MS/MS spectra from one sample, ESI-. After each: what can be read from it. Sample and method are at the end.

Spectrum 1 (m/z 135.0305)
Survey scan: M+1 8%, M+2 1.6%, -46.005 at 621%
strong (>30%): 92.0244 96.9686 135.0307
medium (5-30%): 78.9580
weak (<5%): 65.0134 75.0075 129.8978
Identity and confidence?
Composition C5H3N4O-; not identified further. Estimated probability 0.92. RT 1.0 min. Collision energy 30.
Assigned peaks: m/z 92.0244 C4H2N3- loss of HNCO; m/z 135.0307 precursor

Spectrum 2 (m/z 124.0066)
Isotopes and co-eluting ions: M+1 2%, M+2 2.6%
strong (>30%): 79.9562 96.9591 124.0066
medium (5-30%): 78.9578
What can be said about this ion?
Taurine, NCCS(=O)(=O)O; C2H7NO3S, [M-H]-. No standard was run. Estimated probability 0.92. RT 1.0 min. Collision energy 30.
Chance of each structure for C2H7NO3S [M-H]-: 92% Taurine, NCCS(=O)(=O)O; 8% other

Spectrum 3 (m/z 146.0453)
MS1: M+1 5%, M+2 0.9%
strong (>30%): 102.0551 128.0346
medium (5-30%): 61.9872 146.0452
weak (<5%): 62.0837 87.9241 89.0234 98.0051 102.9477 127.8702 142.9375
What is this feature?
Composition C5H8NO4-; not identified further. Estimated probability 1.00. RT 1.1 min. Collision energy 30.
Assigned peaks: m/z 89.0234 C3H5O3- loss of C2H3NO; m/z 102.0551 C4H8NO2- loss of CO2; m/z 128.0346 C5H6NO3- loss of H2O; m/z 146.0452 precursor

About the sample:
Mass spectrometer: Thermo Q Exactive Orbitrap
This injection: run type: pooled QC; method: negative mode, reversed phase; chromatography: Reversed phase; Acquity UPLC HSS T3 (150 x 2.1mm,1.8um); material: Cultured cells
Title: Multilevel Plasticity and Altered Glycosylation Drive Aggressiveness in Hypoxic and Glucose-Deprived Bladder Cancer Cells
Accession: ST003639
